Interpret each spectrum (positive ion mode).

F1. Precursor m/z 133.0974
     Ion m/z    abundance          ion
     55.0548            5 C4H7+ loss of CH6N2O2
     60.0812            7 C3H10N+ loss of C2H3NO2
     70.0655          100 C4H8N+ loss of CH5NO2
     71.0495           11 C4H7O+ loss of CH6N2O
     71.0688            5
     72.0811           16 C4H10N+ loss of CH3NO2
     73.0844           10
     74.0239           21 C2H4NO2+ loss of C3H9N
     74.0603           13 C3H8NO+ loss of C2H5NO
     87.0554            5 C3H7N2O+ loss of C2H6O
     88.0394           13 C3H6NO2+ loss of C2H7N
     88.0758           17 C4H10NO+ loss of CH3NO
     90.0550           89 C3H8NO2+ loss of C2H5N
     91.0584            8
     98.0601           42 C5H8NO+ loss of H2O + NH3
     99.0441            9
    102.0914           27
    115.0867           29 C5H11N2O+ loss of H2O
    115.0948           27
    116.0707           80 C5H10NO2+ loss of NH3
    117.0740            5
    133.0973            6 C5H13N2O2+ precursor
ID: Ion C5H13N2O2+, likely [M+H]+ of C5H12N2O2; structure open. Retention time: 14 s.

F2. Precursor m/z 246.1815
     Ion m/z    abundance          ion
     58.0657           10     C3H8N+
     70.0655           12     C4H8N+
     72.0812           65    C4H10N+
     83.0218           28
     84.0810           49    C5H10N+
     86.0966           18    C5H12N+
    100.0758           38   C5H10NO+
    112.1122           13    C7H14N+
    118.0864           13  C5H12NO2+
    129.1024           14  C6H13N2O+
    129.1388           10   C7H17N2+
    130.0501           10   C5H8NO3+
    130.0865           13  C6H12NO2+
    147.0766           15 C5H11N2O3+ loss of C6H13N
    147.1130           11 C6H15N2O2+ loss of C5H9NO
    148.0606            9
    158.0815            9 C7H12NO3+ loss of C4H12N2
    186.0613           49
    204.0182           14
    204.0720           27
    229.1550           26 C11H21N2O3+ loss of NH3
    246.1815          100 C11H24N3O3+ precursor
ID: Ion C11H24N3O3+, likely [M+H]+ of C11H23N3O3; structure open. Retention time: 15 s.
Candidates for C11H23N3O3 [M+H]+, with the chance of each: N8-succinylspermidine, NCCCNCCCCNC(=O)CCC(=O)O (45%); none of these (55%)

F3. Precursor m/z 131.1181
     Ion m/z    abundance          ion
     69.0703            7
     70.0655            6
     72.0447            8 C3H6NO+ loss of C3H9N
     72.0811           44 C4H10N+ loss of C2H5NO
     86.0966           81 C5H12N+ loss of CH3NO
     90.0551           16
    114.0915          100 C6H12NO+ loss of NH3
    115.0948            7
    131.1181           14 C6H15N2O+ precursor
ID: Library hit: N-acetylputrescine; C6H14N2O; [M+H]+; CC(=O)NCCCCN. Retention time: 16 s.

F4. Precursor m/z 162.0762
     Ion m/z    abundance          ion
     56.0500           19     C3H6N+
     60.0813            6    C3H10N+
     70.0655           30 C4H8N+ loss of C2H4O4
     74.0604           38 C3H8NO+ loss of C3H4O3
     84.0446          100 C4H6NO+ loss of C2H6O3
     85.0286            5 C4H5O2+ loss of C2H7NO2
     85.0650            9 C5H9O+ loss of CH3NO3
     90.0550            5 C3H8NO2+ loss of C3H4O2
     98.0602           15 C5H8NO+ loss of CH2O2 + H2O
     98.0965            7
    102.0551           31 C4H8NO2+ loss of C2H4O2
    102.0915           10
    103.0391            8 C4H7O3+ loss of C2H5NO
    105.0336           13
    116.0708           80 C5H10NO2+ loss of CH2O2
    116.1071            7
    120.0657           43 C4H10NO3+ loss of C2H2O
    126.0551           39 C6H8NO2+ loss of 2 H2O
    130.0501           35 C5H8NO3+ loss of CH4O
    144.0657           26 C6H10NO3+ loss of H2O
    145.0498           11 C6H9O4+ loss of NH3
    162.0763           12 C6H12NO4+ precursor
ID: Ion C6H12NO4+, likely [M+H]+ of C6H11NO4; structure open. Retention time: 19 s.
Candidates for C6H11NO4 [M+H]+, with the chance of each: Glutamic acid gamma methyl ester, COC(=O)CCC(N)C(=O)O (7%); N-acetyl-threonine, CC(=O)NC(C(=O)O)C(C)O (5%); O-acetyl-threonine, CC(=O)OC(C)C(N)C(=O)O (5%); none of these (83%)

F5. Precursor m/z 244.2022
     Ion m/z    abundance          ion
     70.0656            7     C4H8N+
     72.0812            9    C4H10N+
     84.0810            5    C5H10N+
     86.0966           11    C5H12N+
     98.0602            8    C5H8NO+
    100.0759          100   C5H10NO+
    101.0793            4
    114.0916           49   C6H12NO+
    116.0708            8  C5H10NO2+
    128.1072           12   C7H14NO+
    132.0658            5
    140.0709            7
    185.0923            4
    227.1029            5
    227.1757            5 C12H23N2O2+ loss of NH3
    244.2024          100 C12H26N3O2+ precursor
ID: Ion C12H26N3O2+, likely [M+H]+ of C12H25N3O2; structure open. Retention time: 22 s.
Candidates for C12H25N3O2 [M+H]+, with the chance of each: CCC(=O)NCCCCNCCCNC(C)=O (in silico) (17%); CCC(=O)NCCCNCCCCNC(C)=O (in silico) (4%); none of these (79%)

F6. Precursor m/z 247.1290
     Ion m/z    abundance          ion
     70.0656           17     C4H8N+
     72.0812           47    C4H10N+
     84.0447           18    C4H6NO+
     84.0810           20    C5H10N+
     86.0603           25    C4H8NO+
     86.0966          100    C5H12N+
     90.0551           16   C3H8NO2+
     98.0602           29    C5H8NO+
    100.0758           26   C5H10NO+
    101.0711           21   C4H9N2O+
    102.0551           30   C4H8NO2+
    114.0552           21   C5H8NO2+
    118.0864           23  C5H12NO2+
    124.0759           25   C7H10NO+
    130.1229           13   C7H16NO+
    148.0971           15 C6H14NO3+ loss of C4H5NO2
    153.1025           16 C8H13N2O+ loss of C2H6O4
    183.1130           69 C9H15N2O2+ loss of CH2O2 + H2O
    184.1166           14
    194.0815           32 C10H12NO3+ loss of 2 H2O + NH3
    229.1185           22 C10H17N2O4+ loss of H2O
    230.1028           22 C10H16NO5+ loss of NH3
ID: Ion C10H19N2O5+, likely [M+H]+ of C10H18N2O5; structure open. Class: Carboxylic acids and derivatives. Retention time: 23 s.
Candidates for C10H18N2O5 [M+H]+, with the chance of each: H-glu-val-oh, CC(C)C(NC(=O)C(N)CCC(=O)O)C(=O)O (6%); 2-(5-aminopentanoylamino)pentanedioic acid, NCCCCC(=O)NC(CCC(=O)O)C(=O)O (4%); gamma-glutamylvaline, CC(C)C(NC(=O)CCC(N)C(=O)O)C(=O)O (4%); none of these (86%)

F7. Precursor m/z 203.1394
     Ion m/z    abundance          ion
     86.0966          100    C5H12N+
     87.1000            5
    100.0758            4   C5H10NO+
    112.1123            4 C7H14N+ loss of C2H5NO3
    157.0763            5
    158.1179           17 C8H16NO2+ loss of CH3NO
    158.1284            4
ID: Ion C9H19N2O3+, likely [M+H]+ of C9H18N2O3; structure open. Retention time: 23 s.
Candidates for C9H18N2O3 [M+H]+, with the chance of each: Leu-ala, CC(C)CC(N)C(=O)NC(C)C(=O)O (22%); H-ile-ala-oh, CCC(C)C(N)C(=O)NC(C)C(=O)O (6%); none of these (72%)

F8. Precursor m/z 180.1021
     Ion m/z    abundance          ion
     81.0702            1 C6H9+ loss of C4H5NO2
     87.0442            2 C4H7O2+ loss of C6H7N
     94.0653            1 C6H8N+ loss of C4H6O2
    103.0391            1
    105.0337            1 C7H5O+ loss of C3H9NO
    111.0442            1 C6H7O2+ loss of C4H7N
    111.9685            2
    119.0494            1 C8H7O+ loss of C2H7NO
    121.0649            2 C8H9O+ loss of C2H5NO
    123.0442            2 C7H7O2+ loss of C3H7N
    124.0434            1
    133.0525            1   C8H7NO+•
    134.0966            1 C9H12N+ loss of CH2O2
    136.0760            6 C8H10NO+ loss of C2H4O
    139.0392            1
    147.0441            1
    150.0553            6 C8H8NO2+ loss of C2H6
    154.0728            1
    154.0978            1
    162.0916            2 C10H12NO+ loss of H2O
    165.0549            2
    180.1021          100 C10H14NO2+ precursor
ID: Composition C10H14NO2+; not identified further. Retention time: 26 s.

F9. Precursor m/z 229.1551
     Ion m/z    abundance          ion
     58.0657            1     C3H8N+
     60.0813            3    C3H10N+
     70.0656            8     C4H8N+
     72.0812            4    C4H10N+
     84.0810           24    C5H10N+
     85.0844            1
     86.0603            2    C4H8NO+
     98.0602            1    C5H8NO+
    100.0758            4   C5H10NO+
    114.0552            1   C5H8NO2+
    114.0916            2   C6H12NO+
    124.0760            2   C7H10NO+
    131.1182            1 C6H15N2O+ loss of C5H6O2
    142.0866           13 C7H12NO2+ loss of C4H9NO
    143.0898            1
    212.0922            1
    229.1551          100 C11H21N2O3+ precursor
ID: Composition C11H21N2O3+; not identified further. Retention time: 27 s.

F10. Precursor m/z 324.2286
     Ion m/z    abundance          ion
     70.0656            5     C4H8N+
     72.0812           59    C4H10N+
     84.0810            9    C5H10N+
    110.0715            4    C5H8N3+
    112.1122            4    C7H14N+
    137.0599           16    C8H9O2+
    179.0707            5  C10H11O3+
    236.1285          100 C13H18NO3+ loss of C4H12N2
    237.1320           13
    253.1551           10 C13H21N2O3+ loss of C4H9N
    307.2021           30 C17H27N2O3+ loss of NH3
    308.2056            6
    324.2286           35 C17H30N3O3+ precursor
ID: Ion C17H30N3O3+, likely [M+H]+ of C17H29N3O3; structure open. Retention time: 27 s.
Candidates for C17H29N3O3 [M+H]+, with the chance of each: COc1cc(CCC(=O)NCCCNCCCCN)ccc1O (in silico) (19%); COc1cc(CCC(=O)NCCCCNCCCN)ccc1O (in silico) (3%); none of these (78%)

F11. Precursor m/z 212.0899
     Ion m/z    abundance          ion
     70.0655           16     C4H8N+
     84.0810           36    C5H10N+
     87.0443           10    C4H7O2+
    105.0337           16     C7H5O+
    121.0650           13 C8H9O+ loss of H6NNaO3
    122.0683           12
    126.0552           14 C6H8NO2+ loss of C2H7NaO2
    133.0320           30
    149.0600           32
    150.0635            9
    152.0708           14 C8H10NO2+ loss of H5NaO2
    162.0917            6
    166.0841           56 C7H13NNaO2+ loss of CH2O2
    168.0658            9
    170.9968            6
    180.1019            5
    182.0927            8
    189.0074           12
    194.0813           11
    194.1180            7
    195.0766            5
    212.0903          100 C8H15NNaO4+ precursor
ID: Ion C8H15NNaO4+, likely [M+Na]+ of C8H15NO4; structure open. This ion alone may not settle the call. Retention time: 28 s.

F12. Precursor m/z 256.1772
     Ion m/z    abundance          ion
     56.0501          100     C3H6N+
     70.0655            9     C4H8N+
     72.0812            6    C4H10N+
     84.0810           11    C5H10N+
     98.0602           63    C5H8NO+
    100.0758            6   C5H10NO+
    104.1072           11   C5H14NO+
    113.0347           10  C4H5N2O2+
    114.0917            5   C6H12NO+
    149.0599           11
    150.1029           12   C8H12N3+
    168.0771            6 C7H10N3O2+ loss of C4H12N2
    169.1338           15 C9H17N2O+ loss of C2H5N3O
    197.0560            6
    197.1287           60 C10H17N2O2+ loss of CH5N3
    198.1326            5
    210.0877           12
    210.1129            5
    212.1034            5
    214.0825           20
    239.1506           12 C11H19N4O2+ loss of NH3
    256.1772           81 C11H22N5O2+ precursor
ID: Ion C11H22N5O2+, likely [M+H]+ of C11H21N5O2; structure open. Retention time: 28 s.
Candidates for C11H21N5O2 [M+H]+, with the chance of each: CC(C)C1NC(=O)C(CCCNC(=N)N)NC1=O (in silico) (12%); none of these (88%)

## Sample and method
Organism or sample type: Mus musculus
MS platform: Q Exactive
Preparation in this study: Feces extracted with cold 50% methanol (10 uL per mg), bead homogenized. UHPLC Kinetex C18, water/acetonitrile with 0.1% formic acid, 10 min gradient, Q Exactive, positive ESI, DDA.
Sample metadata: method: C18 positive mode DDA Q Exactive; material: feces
Dataset: Maternal Infant Mouse Antibiotics
